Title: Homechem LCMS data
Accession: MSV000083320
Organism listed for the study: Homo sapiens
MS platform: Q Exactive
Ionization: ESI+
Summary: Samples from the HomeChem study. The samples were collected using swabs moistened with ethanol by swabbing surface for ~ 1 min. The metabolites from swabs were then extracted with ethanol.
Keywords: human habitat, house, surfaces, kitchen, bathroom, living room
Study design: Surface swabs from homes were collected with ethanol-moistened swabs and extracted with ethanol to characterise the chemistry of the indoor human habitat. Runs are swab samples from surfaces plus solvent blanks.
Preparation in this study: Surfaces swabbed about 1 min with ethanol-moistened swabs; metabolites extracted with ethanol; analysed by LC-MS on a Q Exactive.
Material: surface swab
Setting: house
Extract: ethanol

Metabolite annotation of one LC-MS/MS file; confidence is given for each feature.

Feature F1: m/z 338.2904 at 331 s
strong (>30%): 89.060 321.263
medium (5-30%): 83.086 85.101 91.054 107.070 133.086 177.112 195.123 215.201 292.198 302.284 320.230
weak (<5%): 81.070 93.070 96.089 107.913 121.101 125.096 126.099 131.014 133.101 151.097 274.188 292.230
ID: Likely formula C17H36O5 ([M+NH4]+, ion C17H40NO5+). Likely class: Organooxygen compounds. Confidence 0.97.
Annotated peaks: 321.263: C17H37O5+ (NH3 lost) | 195.123: C8H19O5+ | 121.101: C9H13+ | 107.070: C4H11O3+ | 91.054: C7H7+ | 85.101: C6H13+ | 83.086: C6H11+
Candidates for C17H36O5 [M+NH4]+, with the chance of each: 2-[2-[2-(2-nonoxyethoxy)ethoxy]ethoxy]ethanol, CCCCCCCCCOCCOCCOCCOCCO 0.34 | 2-[2-[2-[2-(7-methyloctoxy)ethoxy]ethoxy]ethoxy]ethanol, CC(C)CCCCCCOCCOCCOCCOCCO 0.06 | something else 0.60

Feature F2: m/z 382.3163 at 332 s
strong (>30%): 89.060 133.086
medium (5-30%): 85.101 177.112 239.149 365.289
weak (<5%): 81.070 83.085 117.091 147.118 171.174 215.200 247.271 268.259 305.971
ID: Likely formula C19H40O6 ([M+NH4]+, ion C19H44NO6+). Likely class: Organooxygen compounds. Confidence 0.99.
Annotated peaks: 365.289: C19H41O6+ (NH3 lost) | 239.149: C10H23O6+ | 177.112: C8H17O4+ | 133.086: C6H13O3+ | 89.060: C4H9O2+ | 85.101: C6H13+
Candidates for C19H40O6 [M+NH4]+, with the chance of each: 3,6,9,12,15-Pentaoxatetracosan-1-ol, CCCCCCCCCOCCOCCOCCOCCOCCO 0.30 | CC(C)CCCCCCOCCOCCOCCOCCOCCO 0.05 | CCCCCC(C)CCOCCOCCOCCOCCOCCO 0.03 | something else 0.62

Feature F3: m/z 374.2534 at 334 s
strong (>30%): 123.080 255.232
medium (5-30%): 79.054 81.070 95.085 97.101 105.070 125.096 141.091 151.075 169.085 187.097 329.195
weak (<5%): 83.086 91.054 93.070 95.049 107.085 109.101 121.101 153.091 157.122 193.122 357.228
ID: Tentative composition C19H36NO6+. This ion alone may not settle the call. Confidence 0.80.
Annotated peaks: 329.195: C17H29O6+ (C2H7N lost) | 255.232: C16H31O2+ | 187.097: C9H15O4+ | 169.085: C9H13O3+ | 151.075: C9H11O2+ | 141.091: C8H13O2+ | 107.085: C8H11+ | 105.070: C8H9+ | 97.101: C7H13+ | 95.085: C7H11+ | 81.070: C6H9+ | 79.054: C6H7+

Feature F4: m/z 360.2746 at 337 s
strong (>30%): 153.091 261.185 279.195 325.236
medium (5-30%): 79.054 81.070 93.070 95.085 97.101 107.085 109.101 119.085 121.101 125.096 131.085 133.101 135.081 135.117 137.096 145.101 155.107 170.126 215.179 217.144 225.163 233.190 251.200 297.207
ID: Tentative composition C19H38NO5+. Confidence 0.82.
Annotated peaks: 325.236: C19H33O4+ (H2O + NH3 lost) | 279.195: C17H27O3+ (C2H11NO2 lost) | 261.185: C17H25O2+ (C2H13NO3 lost) | 251.200: C16H27O2+ | 233.190: C16H25O+ | 217.144: C11H21O4+ | 215.179: C16H23+ | 155.107: C9H15O2+ | 153.091: C9H13O2+ | 145.101: C11H13+ | 137.096: C9H13O+ | 135.117: C10H15+ | 133.101: C10H13+ | 131.085: C10H11+ | 121.101: C9H13+ | 119.085: C9H11+ | 109.101: C8H13+ | 107.085: C8H11+ | 97.101: C7H13+ | 95.085: C7H11+ | 93.070: C7H9+ | 81.070: C6H9+ | 79.054: C6H7+

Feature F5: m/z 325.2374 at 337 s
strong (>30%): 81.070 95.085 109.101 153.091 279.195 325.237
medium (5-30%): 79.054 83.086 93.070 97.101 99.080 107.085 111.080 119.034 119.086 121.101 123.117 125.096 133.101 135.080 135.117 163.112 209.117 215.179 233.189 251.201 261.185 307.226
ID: Ion formula C19H33O4+; adduct and structure open. Confidence 0.99.
Annotated peaks: 325.237: precursor | 307.226: C19H31O3+ (H2O lost) | 279.195: C17H27O3+ (C2H6O lost) | 261.185: C17H25O2+ (C2H8O2 lost) | 251.201: C16H27O2+ (C3H6O2 lost) | 233.189: C16H25O+ (C3H8O3 lost) | 215.179: C16H23+ | 209.117: C12H17O3+ | 163.112: C11H15O+ | 153.091: C9H13O2+ | 135.117: C10H15+ | 133.101: C10H13+ | 123.117: C9H15+ | 121.101: C9H13+ | 119.086: C9H11+ | 119.034: C4H7O4+ | 111.080: C7H11O+ | 109.101: C8H13+ | 107.085: C8H11+ | 99.080: C6H11O+ | 97.101: C7H13+ | 95.085: C7H11+ | 93.070: C7H9+ | 83.086: C6H11+ | 81.070: C6H9+ | 79.054: C6H7+

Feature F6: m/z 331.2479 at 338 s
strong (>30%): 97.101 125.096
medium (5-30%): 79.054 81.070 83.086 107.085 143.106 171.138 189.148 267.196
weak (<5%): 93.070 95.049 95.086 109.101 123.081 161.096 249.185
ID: Likely formula C18H34O5 ([M+H]+, ion C18H35O5+). Likely class: Fatty Acyls. Confidence 0.99.
Annotated peaks: 267.196: C16H27O3+ (C2H8O2 lost) | 249.185: C16H25O2+ (C2H10O3 lost) | 189.148: C10H21O3+ | 171.138: C10H19O2+ | 143.106: C8H15O2+ | 107.085: C8H11+ | 97.101: C7H13+ | 83.086: C6H11+ | 81.070: C6H9+ | 79.054: C6H7+
Candidates for C18H34O5 [M+H]+, with the chance of each: CCOC(=O)CCCCCCCOC(=O)CCCCCCCO (in silico) 0.09 | O=C(O)CCCCCCCCCOC(=O)CCCCCCCO (in silico) 0.03 | something else 0.88

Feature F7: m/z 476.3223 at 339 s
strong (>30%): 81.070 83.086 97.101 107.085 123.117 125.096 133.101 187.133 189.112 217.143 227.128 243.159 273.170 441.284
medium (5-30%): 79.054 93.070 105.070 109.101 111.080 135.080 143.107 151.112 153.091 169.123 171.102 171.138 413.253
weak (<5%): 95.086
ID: Likely formula C24H42O8 ([M+NH4]+, ion C24H46NO8+). Likely class: Glycerolipids. Confidence 1.00.
Annotated peaks: 441.284: C24H41O7+ (H2O + NH3 lost) | 413.253: C22H37O7+ (C2H9NO lost) | 273.170: C14H25O5+ | 243.159: C13H23O4+ | 227.128: C12H19O4+ | 217.143: C11H21O4+ | 189.112: C9H17O4+ | 187.133: C10H19O3+ | 171.138: C10H19O2+ | 171.102: C9H15O3+ | 169.123: C10H17O2+ | 153.091: C9H13O2+ | 151.112: C10H15O+ | 143.107: C8H15O2+ | 133.101: C10H13+ | 123.117: C9H15+ | 111.080: C7H11O+ | 109.101: C8H13+ | 107.085: C8H11+ | 105.070: C8H9+ | 97.101: C7H13+ | 95.086: C7H11+ | 93.070: C7H9+ | 83.086: C6H11+ | 81.070: C6H9+ | 79.054: C6H7+

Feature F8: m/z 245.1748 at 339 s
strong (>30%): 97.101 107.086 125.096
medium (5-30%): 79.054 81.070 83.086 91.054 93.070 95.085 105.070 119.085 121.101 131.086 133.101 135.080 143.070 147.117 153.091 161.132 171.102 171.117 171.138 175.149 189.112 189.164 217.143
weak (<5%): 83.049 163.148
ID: Formula C13H24O4, ion [M+H]+. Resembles Diethyl azelate (CCOC(=O)CCCCCCCC(=O)OCC) but not peak for peak; possibly an isomer. (Lipids and lipid-like molecules / Fatty Acyls).
Annotated peaks: 217.143: C11H21O4+ (C2H4 lost) | 171.138: C10H19O2+ (C3H6O2 lost) | 171.102: C9H15O3+ (C4H10O lost) | 107.086: C8H11+ | 97.101: C7H13+ | 95.085: C7H11+ | 93.070: C7H9+ | 91.054: C7H7+ | 83.086: C6H11+ | 83.049: C5H7O+ | 81.070: C6H9+

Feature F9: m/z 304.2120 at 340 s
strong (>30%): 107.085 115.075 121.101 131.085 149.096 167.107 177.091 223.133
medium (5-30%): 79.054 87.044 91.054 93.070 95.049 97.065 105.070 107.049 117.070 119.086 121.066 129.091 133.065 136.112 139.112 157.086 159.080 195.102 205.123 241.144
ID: Likely formula C15H26O5 ([M+NH4]+, ion C15H30NO5+). Confidence 0.99.
Annotated peaks: 241.144: C13H21O4+ (C2H9NO lost) | 223.133: C13H19O3+ (C2H11NO2 lost) | 205.123: C13H17O2+ (C2H13NO3 lost) | 167.107: C10H15O2+ | 159.080: C11H11O+ | 157.086: C8H13O3+ | 149.096: C10H13O+ | 139.112: C9H15O+ | 133.065: C9H9O+ | 131.085: C10H11+ | 129.091: C7H13O2+ | 121.101: C9H13+ | 119.086: C9H11+ | 117.070: C9H9+ | 115.075: C6H11O2+ | 107.085: C8H11+ | 107.049: C7H7O+ | 105.070: C8H9+ | 97.065: C6H9O+ | 95.049: C6H7O+ | 93.070: C7H9+ | 91.054: C7H7+ | 87.044: C4H7O2+ | 79.054: C6H7+
Candidates for C15H26O5 [M+NH4]+, with the chance of each: diethyl 6-oxoundecanedioate, CCOC(=O)CCCCC(=O)CCCCC(=O)OCC 0.18 | something else 0.82

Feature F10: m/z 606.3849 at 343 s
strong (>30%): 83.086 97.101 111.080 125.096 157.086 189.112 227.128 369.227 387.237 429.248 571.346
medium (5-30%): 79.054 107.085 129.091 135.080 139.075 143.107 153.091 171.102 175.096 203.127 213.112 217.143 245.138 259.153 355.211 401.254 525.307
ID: Likely formula C30H52O11 ([M+NH4]+, ion C30H56NO11+). Confidence 0.99.
Annotated peaks: 571.346: C30H51O10+ (H2O + NH3 lost) | 525.307: C28H45O9+ (C2H11NO2 lost) | 429.248: C22H37O8+ | 401.254: C21H37O7+ | 387.237: C20H35O7+ | 369.227: C20H33O6+ | 355.211: C19H31O6+ | 245.138: C12H21O5+ | 227.128: C12H19O4+ | 217.143: C11H21O4+ | 213.112: C11H17O4+ | 203.127: C10H19O4+ | 189.112: C9H17O4+ | 175.096: C8H15O4+ | 171.102: C9H15O3+ | 157.086: C8H13O3+ | 153.091: C9H13O2+ | 143.107: C8H15O2+ | 139.075: C8H11O2+ | 129.091: C7H13O2+ | 111.080: C7H11O+ | 107.085: C8H11+ | 97.101: C7H13+ | 83.086: C6H11+ | 79.054: C6H7+

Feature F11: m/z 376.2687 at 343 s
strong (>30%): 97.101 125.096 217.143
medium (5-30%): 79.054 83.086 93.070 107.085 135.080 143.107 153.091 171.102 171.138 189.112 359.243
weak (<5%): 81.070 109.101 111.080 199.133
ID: Likely formula C19H34O6 ([M+NH4]+, ion C19H38NO6+). Confidence 0.97.
Annotated peaks: 359.243: C19H35O6+ (NH3 lost) | 217.143: C11H21O4+ | 189.112: C9H17O4+ | 171.138: C10H19O2+ | 171.102: C9H15O3+ | 153.091: C9H13O2+ | 143.107: C8H15O2+ | 107.085: C8H11+ | 97.101: C7H13+ | 93.070: C7H9+ | 83.086: C6H11+ | 81.070: C6H9+ | 79.054: C6H7+
Candidates for C19H34O6 [M+NH4]+, with the chance of each: CCOC(=O)CCCCCCCC(=O)OCCCCCCCC(=O)O (in silico) 0.17 | CCOC(=O)CCCCCCCOC(=O)CCCCCCCC(=O)O (in silico) 0.03 | something else 0.80

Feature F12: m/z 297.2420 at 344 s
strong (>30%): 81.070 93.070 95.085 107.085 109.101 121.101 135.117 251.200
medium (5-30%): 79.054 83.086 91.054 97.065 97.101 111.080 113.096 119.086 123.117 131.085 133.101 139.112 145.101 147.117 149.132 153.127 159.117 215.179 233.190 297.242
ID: Likely formula C18H32O3 ([M+H]+, ion C18H33O3+). Confidence 0.79.
Annotated peaks: 297.242: precursor | 251.200: C16H27O2+ (C2H6O lost) | 233.190: C16H25O+ (C2H8O2 lost) | 215.179: C16H23+ (C2H10O3 lost) | 159.117: C12H15+ | 153.127: C10H17O+ | 149.132: C11H17+ | 147.117: C11H15+ | 145.101: C11H13+ | 139.112: C9H15O+ | 135.117: C10H15+ | 133.101: C10H13+ | 131.085: C10H11+ | 123.117: C9H15+ | 121.101: C9H13+ | 119.086: C9H11+ | 113.096: C7H13O+ | 111.080: C7H11O+ | 109.101: C8H13+ | 107.085: C8H11+ | 97.101: C7H13+ | 97.065: C6H9O+ | 95.085: C7H11+ | 93.070: C7H9+ | 91.054: C7H7+ | 83.086: C6H11+ | 81.070: C6H9+ | 79.054: C6H7+

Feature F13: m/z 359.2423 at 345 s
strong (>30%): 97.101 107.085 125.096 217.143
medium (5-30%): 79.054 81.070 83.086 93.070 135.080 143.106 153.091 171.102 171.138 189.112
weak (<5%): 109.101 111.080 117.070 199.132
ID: Likely formula C19H34O6 ([M+H]+, ion C19H35O6+). Likely class: Fatty Acyls. Confidence 0.97.
Annotated peaks: 217.143: C11H21O4+ | 189.112: C9H17O4+ | 171.138: C10H19O2+ | 171.102: C9H15O3+ | 153.091: C9H13O2+ | 143.106: C8H15O2+ | 107.085: C8H11+ | 97.101: C7H13+ | 93.070: C7H9+ | 83.086: C6H11+ | 81.070: C6H9+ | 79.054: C6H7+
Candidates for C19H34O6 [M+H]+, with the chance of each: CCOC(=O)CCCCCCCC(=O)OCCCCCCCC(=O)O (in silico) 0.15 | CCOC(=O)CCCCCCCOC(=O)CCCCCCCC(=O)O (in silico) 0.04 | something else 0.81

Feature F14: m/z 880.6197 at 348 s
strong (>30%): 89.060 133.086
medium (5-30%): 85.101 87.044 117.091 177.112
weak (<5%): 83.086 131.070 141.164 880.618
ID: Likely formula C42H86O17 ([M+NH4]+, ion C42H90NO17+). Likely class: Organooxygen compounds. Confidence 0.95.
Annotated peaks: 880.618: precursor | 177.112: C8H17O4+ | 133.086: C6H13O3+ | 117.091: C6H13O2+ | 89.060: C4H9O2+ | 87.044: C4H7O2+ | 85.101: C6H13+
Candidates for C42H86O17 [M+NH4]+, with the chance of each: CCCCCCCCCCOCCOCCOCCOCCOCCOCCOCCOCCOCCOCCOCCOCCOCCOCCOCCOCCO 0.30 | something else 0.70

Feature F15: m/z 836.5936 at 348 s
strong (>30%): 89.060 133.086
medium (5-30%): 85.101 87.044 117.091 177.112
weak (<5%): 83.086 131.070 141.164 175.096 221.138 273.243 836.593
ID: Likely formula C40H82O16 ([M+NH4]+, ion C40H86NO16+). Likely class: Organooxygen compounds. Confidence 0.99.
Annotated peaks: 836.593: precursor | 177.112: C8H17O4+ | 133.086: C6H13O3+ | 117.091: C6H13O2+ | 89.060: C4H9O2+ | 87.044: C4H7O2+ | 85.101: C6H13+
Candidates for C40H82O16 [M+NH4]+, with the chance of each: CCCCCCCCCCOCCOCCOCCOCCOCCOCCOCCOCCOCCOCCOCCOCCOCCOCCOCCO 0.43 | something else 0.57

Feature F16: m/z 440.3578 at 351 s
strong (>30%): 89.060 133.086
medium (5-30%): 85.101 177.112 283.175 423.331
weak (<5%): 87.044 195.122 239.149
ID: Likely formula C22H46O7 ([M+NH4]+, ion C22H50NO7+). Likely class: Organooxygen compounds. Confidence 0.99.
Annotated peaks: 423.331: C22H47O7+ (NH3 lost) | 283.175: C12H27O7+ | 177.112: C8H17O4+ | 133.086: C6H13O3+ | 89.060: C4H9O2+ | 85.101: C6H13+
Candidates for C22H46O7 [M+NH4]+, with the chance of each: CCCCCCCCCCOCCOCCOCCOCCOCCOCCO 0.45 | CC(C)CCCCCCCOCCOCCOCCOCCOCCOCCO 0.06 | something else 0.49

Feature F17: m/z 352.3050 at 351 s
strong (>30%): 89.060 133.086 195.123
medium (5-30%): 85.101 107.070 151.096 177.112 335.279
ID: Likely formula C18H38O5 ([M+NH4]+, ion C18H42NO5+). Likely class: Organooxygen compounds. Confidence 0.99.
Annotated peaks: 335.279: C18H39O5+ (NH3 lost) | 195.123: C8H19O5+ | 151.096: C6H15O4+ | 107.070: C4H11O3+ | 85.101: C6H13+
Candidates for C18H38O5 [M+NH4]+, with the chance of each: 2-[2-[2-(2-decoxyethoxy)ethoxy]ethoxy]ethanol, CCCCCCCCCCOCCOCCOCCOCCO 0.37 | 2-[2-[2-[2-(8-methylnonoxy)ethoxy]ethoxy]ethoxy]ethanol, CC(C)CCCCCCCOCCOCCOCCOCCO 0.05 | something else 0.58

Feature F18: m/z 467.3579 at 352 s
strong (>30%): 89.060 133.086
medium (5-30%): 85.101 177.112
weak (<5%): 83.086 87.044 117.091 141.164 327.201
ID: Likely formula C24H50O8 ([M+H]+, ion C24H51O8+). Likely class: Organooxygen compounds. Confidence 0.99.
Annotated peaks: 177.112: C8H17O4+ | 133.086: C6H13O3+ | 89.060: C4H9O2+ | 87.044: C4H7O2+ | 85.101: C6H13+
Candidates for C24H50O8 [M+H]+, with the chance of each: CCCCCCCCCCOCCOCCOCCOCCOCCOCCOCCO 0.47 | something else 0.53

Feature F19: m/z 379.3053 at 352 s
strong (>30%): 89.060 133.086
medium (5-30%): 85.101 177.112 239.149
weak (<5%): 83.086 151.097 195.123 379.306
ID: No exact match. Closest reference: Laureth-5, CCCCCCCCCCCCOCCOCCOCCOCCOCCO ([M+H]+ 407.3367), shifted by -28.0313 (-C2H4). Formula C20H42O6, [M+H]+. Suggests C2H4 fewer (chain two carbons shorter). The formula is firmer than the structure.
Annotated peaks: 379.306: precursor | 239.149: C10H23O6+ | 195.123: C8H19O5+ | 177.112: C8H17O4+ | 151.097: C6H15O4+ | 133.086: C6H13O3+ | 89.060: C4H9O2+ | 85.101: C6H13+ | 83.086: C6H11+

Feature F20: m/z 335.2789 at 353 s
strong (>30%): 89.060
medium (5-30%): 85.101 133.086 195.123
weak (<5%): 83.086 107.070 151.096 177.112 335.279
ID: Ion formula C18H39O5+; adduct and structure open. Likely class: Organooxygen compounds. Confidence 1.00. Co-elutes with F17, which gives this ion as a fragment: possibly formed in the source.
Annotated peaks: 335.279: precursor | 195.123: C8H19O5+ | 107.070: C4H11O3+ | 85.101: C6H13+

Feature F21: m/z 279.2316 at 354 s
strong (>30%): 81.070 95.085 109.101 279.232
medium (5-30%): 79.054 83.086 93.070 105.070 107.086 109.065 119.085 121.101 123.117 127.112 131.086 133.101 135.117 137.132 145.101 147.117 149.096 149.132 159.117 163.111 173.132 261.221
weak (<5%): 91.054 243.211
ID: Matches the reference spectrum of FA 18:3: C18H30O2, ion [M+H]+. Compound class: fatty acid.
Annotated peaks: 279.232: precursor | 261.221: C18H29O+ (H2O lost) | 243.211: C18H27+ (2 H2O lost) | 163.111: C11H15O+ | 149.132: C11H17+ | 149.096: C10H13O+ | 147.117: C11H15+ | 145.101: C11H13+ | 137.132: C10H17+ | 135.117: C10H15+ | 133.101: C10H13+ | 131.086: C10H11+ | 123.117: C9H15+ | 121.101: C9H13+ | 119.085: C9H11+ | 109.101: C8H13+ | 109.065: C7H9O+ | 107.086: C8H11+ | 105.070: C8H9+ | 95.085: C7H11+ | 93.070: C7H9+ | 91.054: C7H7+ | 83.086: C6H11+ | 81.070: C6H9+ | 79.054: C6H7+

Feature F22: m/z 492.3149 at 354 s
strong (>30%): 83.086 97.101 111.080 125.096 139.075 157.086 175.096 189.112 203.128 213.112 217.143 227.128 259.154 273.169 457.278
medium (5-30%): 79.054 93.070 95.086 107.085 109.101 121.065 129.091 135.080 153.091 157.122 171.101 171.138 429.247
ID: Likely formula C24H42O9 ([M+NH4]+, ion C24H46NO9+). Confidence 0.93.
Annotated peaks: 457.278: C24H41O8+ (H2O + NH3 lost) | 429.247: C22H37O8+ (C2H9NO lost) | 273.169: C14H25O5+ | 259.154: C13H23O5+ | 227.128: C12H19O4+ | 217.143: C11H21O4+ | 213.112: C11H17O4+ | 203.128: C10H19O4+ | 189.112: C9H17O4+ | 175.096: C8H15O4+ | 171.138: C10H19O2+ | 171.101: C9H15O3+ | 157.122: C9H17O2+ | 157.086: C8H13O3+ | 153.091: C9H13O2+ | 139.075: C8H11O2+ | 129.091: C7H13O2+ | 121.065: C8H9O+ | 111.080: C7H11O+ | 109.101: C8H13+ | 107.085: C8H11+ | 97.101: C7H13+ | 95.086: C7H11+ | 93.070: C7H9+ | 83.086: C6H11+ | 79.054: C6H7+
